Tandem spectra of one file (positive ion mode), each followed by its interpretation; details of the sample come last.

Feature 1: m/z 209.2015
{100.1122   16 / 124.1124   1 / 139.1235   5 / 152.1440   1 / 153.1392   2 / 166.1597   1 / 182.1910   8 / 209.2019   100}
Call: C13H25N2+; most likely C13H24N2 as [M+H]+. No structure assigned. Confidence 0.82. It comes off at 1521 s.
Peak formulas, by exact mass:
  209.2019: C13H25N2+ (precursor)
  182.1910: C12H24N+ (HCN lost)
  166.1597: C11H20N+ (C2H5N lost)
  153.1392: C9H17N2+ (C4H8 lost)
  152.1440: C10H18N+ (C3H7N lost)
  139.1235: C8H15N2+ (C5H10 lost)
  124.1124: C8H14N+ (C5H11N lost)
  100.1122: C6H14N+

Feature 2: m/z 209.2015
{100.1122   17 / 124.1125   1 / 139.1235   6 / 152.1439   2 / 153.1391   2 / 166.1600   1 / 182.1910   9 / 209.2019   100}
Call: C13H25N2+; most likely C13H24N2 as [M+H]+. No structure assigned. Confidence 0.82. It comes off at 1542 s.
Peak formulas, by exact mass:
  209.2019: C13H25N2+ (precursor)
  182.1910: C12H24N+ (HCN lost)
  166.1600: C11H20N+ (C2H5N lost)
  153.1391: C9H17N2+ (C4H8 lost)
  152.1439: C10H18N+ (C3H7N lost)
  139.1235: C8H15N2+ (C5H10 lost)
  124.1125: C8H14N+ (C5H11N lost)
  100.1122: C6H14N+

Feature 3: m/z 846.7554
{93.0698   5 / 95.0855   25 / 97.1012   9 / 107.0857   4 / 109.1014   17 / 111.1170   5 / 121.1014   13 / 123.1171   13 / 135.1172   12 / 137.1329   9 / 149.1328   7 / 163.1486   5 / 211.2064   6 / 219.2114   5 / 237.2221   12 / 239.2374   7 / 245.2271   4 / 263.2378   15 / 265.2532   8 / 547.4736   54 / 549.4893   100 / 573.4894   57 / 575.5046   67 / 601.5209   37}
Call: triacylglycerol; TG 50:3; C53H96O6; [M+NH4]+. Sum composition; the individual chains are not resolved. It comes off at 1624 s.
Peak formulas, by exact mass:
  601.5209: C39H69O4+
  575.5046: C37H67O4+
  573.4894: C37H65O4+
  549.4893: C35H65O4+
  547.4736: C35H63O4+
  265.2532: C18H33O+
  263.2378: C18H31O+
  245.2271: C18H29+
  239.2374: C16H31O+
  237.2221: C16H29O+
  219.2114: C16H27+
  211.2064: C14H27O+
  163.1486: C12H19+
  149.1328: C11H17+
  137.1329: C10H17+
  135.1172: C10H15+
  123.1171: C9H15+
  121.1014: C9H13+
  111.1170: C8H15+
  109.1014: C8H13+
  107.0857: C8H11+
  97.1012: C7H13+
  95.0855: C7H11+
  93.0698: C7H9+

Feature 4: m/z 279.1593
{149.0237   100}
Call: C16H23O4+; most likely C16H22O4 as [M+H]+. No structure assigned. Confidence 0.96. It comes off at 1648 s.
Chance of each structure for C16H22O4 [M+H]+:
  Diisobutyl phthalate, CC(C)COC(=O)c1ccccc1C(=O)OCC(C)C (0.21)
  Octyl hydrogen phthalate, CCCCCCCCOC(=O)c1ccccc1C(=O)O (0.06)
  Dibutyl phthalate, CCCCOC(=O)c1ccccc1C(=O)OCCCC (0.06)
  other (0.67)
Peak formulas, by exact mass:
  149.0237: C8H5O3+

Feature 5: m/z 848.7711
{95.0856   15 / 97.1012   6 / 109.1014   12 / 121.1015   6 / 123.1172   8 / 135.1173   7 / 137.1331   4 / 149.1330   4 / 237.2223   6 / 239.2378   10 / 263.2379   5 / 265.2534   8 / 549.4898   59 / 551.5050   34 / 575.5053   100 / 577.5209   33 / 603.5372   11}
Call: [M+NH4]+ of TG 50:2, C53H98O6 (rule-based lipid annotation). Sum composition; the individual chains are not resolved. It comes off at 1652 s.
Peak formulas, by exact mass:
  603.5372: C39H71O4+
  577.5209: C37H69O4+
  575.5053: C37H67O4+
  551.5050: C35H67O4+
  549.4898: C35H65O4+
  265.2534: C18H33O+
  263.2379: C18H31O+
  239.2378: C16H31O+
  237.2223: C16H29O+
  149.1330: C11H17+
  137.1331: C10H17+
  135.1173: C10H15+
  123.1172: C9H15+
  121.1015: C9H13+
  109.1014: C8H13+
  97.1012: C7H13+
  95.0856: C7H11+

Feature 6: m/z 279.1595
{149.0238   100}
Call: C16H23O4+; most likely C16H22O4 as [M+H]+. No structure assigned. Class: Benzene and substituted derivatives. Confidence 0.96. It comes off at 1692 s.
Chance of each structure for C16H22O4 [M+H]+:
  Diisobutyl phthalate, CC(C)COC(=O)c1ccccc1C(=O)OCC(C)C (0.21)
  Octyl hydrogen phthalate, CCCCCCCCOC(=O)c1ccccc1C(=O)O (0.06)
  Dibutyl phthalate, CCCCOC(=O)c1ccccc1C(=O)OCCCC (0.06)
  other (0.67)
Peak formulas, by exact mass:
  149.0238: C8H5O3+

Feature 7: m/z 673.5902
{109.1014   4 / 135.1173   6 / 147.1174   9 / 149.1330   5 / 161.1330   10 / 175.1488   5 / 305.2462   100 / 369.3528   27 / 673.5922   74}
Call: C45H78NaO2+; most likely C45H78O2 as [M+Na]+. No structure assigned. Confidence 0.97. It comes off at 1733 s.
Peak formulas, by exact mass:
  673.5922: C45H78NaO2+ (precursor)
  175.1488: C13H19+
  161.1330: C12H17+
  149.1330: C11H17+
  147.1174: C11H15+
  135.1173: C10H15+
  109.1014: C8H13+

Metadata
Instrument: LTQ Velos ETD
Method: LC-MS/MS lipidomics, positive mode
Run type: pooled QC
Dataset: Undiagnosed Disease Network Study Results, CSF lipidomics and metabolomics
